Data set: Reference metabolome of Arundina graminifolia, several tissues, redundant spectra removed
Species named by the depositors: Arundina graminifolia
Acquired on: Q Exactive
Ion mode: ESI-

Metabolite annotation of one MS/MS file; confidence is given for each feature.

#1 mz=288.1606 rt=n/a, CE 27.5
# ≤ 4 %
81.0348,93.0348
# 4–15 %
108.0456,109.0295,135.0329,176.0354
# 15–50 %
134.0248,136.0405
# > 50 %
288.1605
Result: Fragment formulas: 136.0405 C7H6NO2-, 134.0248 C7H4NO2-, 109.0295 C6H5O2-. Likely formula C17H23NO3 ([M-H]-, ion C17H22NO3-).

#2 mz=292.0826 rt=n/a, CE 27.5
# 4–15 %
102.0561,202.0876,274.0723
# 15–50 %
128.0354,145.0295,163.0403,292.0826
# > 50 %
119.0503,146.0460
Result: Assigned ions: 146.0460 C5H8NO4-, 119.0503 C8H7O-. Composition C14H14NO6-; not identified further. Class: Carboxylic acids and derivatives.

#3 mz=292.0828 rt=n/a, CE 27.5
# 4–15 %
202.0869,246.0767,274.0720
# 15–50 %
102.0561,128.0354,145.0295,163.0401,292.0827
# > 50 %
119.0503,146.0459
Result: Main product ions: 163.0401 C9H7O3-, 146.0459 C5H8NO4-, 145.0295 C9H5O2-, 128.0354 C5H6NO3-, 119.0503 C8H7O-, 102.0561 C4H8NO2-. Composition C14H14NO6-; not identified further.

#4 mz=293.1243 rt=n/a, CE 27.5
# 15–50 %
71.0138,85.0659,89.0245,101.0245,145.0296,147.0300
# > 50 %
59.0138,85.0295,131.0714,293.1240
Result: Peaks explained: 147.0300 C5H7O5-, 131.0714 C6H11O3-, 89.0245 C3H5O3-, 85.0295 C4H5O2-, 71.0138 C3H3O2-, 59.0138 C2H3O2-. Composition C12H21O8-; not identified further.

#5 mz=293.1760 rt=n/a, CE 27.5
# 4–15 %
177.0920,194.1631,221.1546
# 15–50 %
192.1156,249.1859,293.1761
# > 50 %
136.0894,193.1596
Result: Fragments: 249.1859 C16H25O2-, 221.1546 C14H21O2-, 193.1596 C13H21O-, 177.0920 C11H13O2-. Likely formula C17H26O4 ([M-H]-, ion C17H25O4-).

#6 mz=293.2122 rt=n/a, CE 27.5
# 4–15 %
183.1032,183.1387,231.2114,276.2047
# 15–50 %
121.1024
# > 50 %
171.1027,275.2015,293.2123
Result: The precursor loses H2O (water) to 275.2015. FA 18:3;O, C18H30O3, [M-H]- (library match). Belongs to fatty acid.

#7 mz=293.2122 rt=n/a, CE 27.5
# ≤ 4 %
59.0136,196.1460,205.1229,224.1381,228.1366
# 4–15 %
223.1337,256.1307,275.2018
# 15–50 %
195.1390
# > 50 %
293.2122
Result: Main product ions: 275.2018 C18H27O2-, 223.1337 C13H19O3-, 195.1390 C12H19O2-, 59.0136 C2H3O2-. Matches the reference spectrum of FA 18:3;O: C18H30O3, ion [M-H]-. Compound class: fatty acid.

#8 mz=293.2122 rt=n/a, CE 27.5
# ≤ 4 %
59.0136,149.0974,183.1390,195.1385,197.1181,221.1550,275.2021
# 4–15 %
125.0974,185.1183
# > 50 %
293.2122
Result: Losses: H2O (water) to 275.2021. Tentative: FA 18:3;O (C18H30O3, [M-H]-). Belongs to fatty acid.

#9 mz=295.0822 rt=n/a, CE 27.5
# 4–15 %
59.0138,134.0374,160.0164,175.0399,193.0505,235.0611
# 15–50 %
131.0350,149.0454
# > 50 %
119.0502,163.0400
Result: Fragments: 163.0400 C9H7O3-, 119.0502 C8H7O-. Composition C14H15O7-; not identified further.

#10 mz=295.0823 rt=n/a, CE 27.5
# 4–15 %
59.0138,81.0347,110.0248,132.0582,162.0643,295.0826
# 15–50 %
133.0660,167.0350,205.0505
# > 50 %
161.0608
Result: Assigned ions: 205.0505 C11H9O4-, 167.0350 C8H7O4-, 161.0608 C10H9O2-, 133.0660 C9H9O-. Likely formula C14H16O7 ([M-H]-, ion C14H15O7-).
Structure candidates for C14H16O7 [M-H]-, most likely first: O=C1CC(c2ccc(O)cc2)C2(OCC(O)C(O)C2O)O1 21%; O=C1CC(c2ccc(O)cc2)C(C(=O)C(O)C(O)CO)O1 6%; other 73%

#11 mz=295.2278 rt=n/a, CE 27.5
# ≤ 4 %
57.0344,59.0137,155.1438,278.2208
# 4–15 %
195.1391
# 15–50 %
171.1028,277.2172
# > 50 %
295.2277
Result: Losses: H2O (water) to 277.2172. Diagnostic: 59.0137 acetate or sugar cross-ring ion. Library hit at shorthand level: FA 18:2;O | C18H32O3 | [M-H]-.

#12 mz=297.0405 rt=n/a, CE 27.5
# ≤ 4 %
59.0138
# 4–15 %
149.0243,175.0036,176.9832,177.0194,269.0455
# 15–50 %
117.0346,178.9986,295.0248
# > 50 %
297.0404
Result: Fragment formulas: 269.0455 C15H9O5-, 177.0194 C9H5O4-, 117.0346 C8H5O-. Composition C16H9O6-; not identified further. Class: Flavonoids.

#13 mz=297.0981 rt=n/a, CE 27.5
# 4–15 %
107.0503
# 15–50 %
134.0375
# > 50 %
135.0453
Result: Fragment formulas: 135.0453 C8H7O2-, 107.0503 C7H7O-. Likely formula C14H18O7 ([M-H]-, ion C14H17O7-).

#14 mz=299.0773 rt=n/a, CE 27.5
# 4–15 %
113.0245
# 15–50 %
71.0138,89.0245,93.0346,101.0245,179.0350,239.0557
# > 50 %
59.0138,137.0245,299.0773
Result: Fragments: 179.0350 C9H7O4-, 137.0245 C7H5O3-, 71.0138 C3H3O2-, 59.0138 C2H3O2-. Composition C13H15O8-; not identified further.

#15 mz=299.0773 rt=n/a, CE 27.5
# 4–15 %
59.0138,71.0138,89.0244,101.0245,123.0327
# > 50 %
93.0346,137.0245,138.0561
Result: Fragments: 137.0245 C7H5O3-, 93.0346 C6H5O-. Likely formula C13H16O8 ([M-H]-, ion C13H15O8-). Class: Organooxygen compounds.
Structure candidates for C13H16O8 [M-H]-, most likely first: Benzoic acid + 1O, O-Hex, O=C(O)c1ccc(OC2OC(CO)C(O)C(O)C2O)cc1 15%; other 85%

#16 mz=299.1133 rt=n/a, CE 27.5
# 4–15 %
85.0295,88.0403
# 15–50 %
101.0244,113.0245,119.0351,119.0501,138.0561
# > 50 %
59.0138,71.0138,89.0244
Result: The precursor loses C6H12O6 (a hexose) to 119.0501. Diagnostic: 59.0138 acetate or sugar cross-ring ion. [M-H]- of Salidroside (C14H20O7); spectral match. OCC1OC(OCCc2ccc(O)cc2)C(O)C(O)C1O No standard was run, so an isomer is possible.

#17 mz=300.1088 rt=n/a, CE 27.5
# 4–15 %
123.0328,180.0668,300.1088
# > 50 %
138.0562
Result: Main product ions: 180.0668 C9H10NO3-, 138.0562 C7H8NO2-. Composition C13H18NO7-; not identified further.

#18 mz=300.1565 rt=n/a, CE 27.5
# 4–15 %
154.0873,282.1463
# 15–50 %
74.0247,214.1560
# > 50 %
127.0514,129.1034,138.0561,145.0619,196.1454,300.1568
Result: Fragments: 214.1560 C10H20N3O2-, 196.1454 C10H18N3O-, 145.0619 C5H9N2O3-, 138.0561 C7H8NO2-, 129.1034 C6H13N2O-, 127.0514 C5H7N2O2-. Likely formula C13H23N3O5 ([M-H]-, ion C13H22N3O5-). Class: Carboxylic acids and derivatives.

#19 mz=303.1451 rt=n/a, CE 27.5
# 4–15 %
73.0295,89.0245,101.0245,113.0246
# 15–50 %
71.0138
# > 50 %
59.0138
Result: Likely formula C14H24O7 ([M-H]-, ion C14H23O7-).
Structure candidates for C14H24O7 [M-H]-, most likely first: CCC=CCCOC1OC(COC(C)=O)C(O)C(O)C1O (in silico) 15%; other 85%

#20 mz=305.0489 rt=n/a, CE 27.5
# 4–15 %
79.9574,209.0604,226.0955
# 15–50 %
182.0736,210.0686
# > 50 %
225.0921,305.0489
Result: Fragment formulas: 225.0921 C15H13O2-, 209.0604 C14H9O2-. Likely formula C15H14O5S ([M-H]-, ion C15H13O5S-).
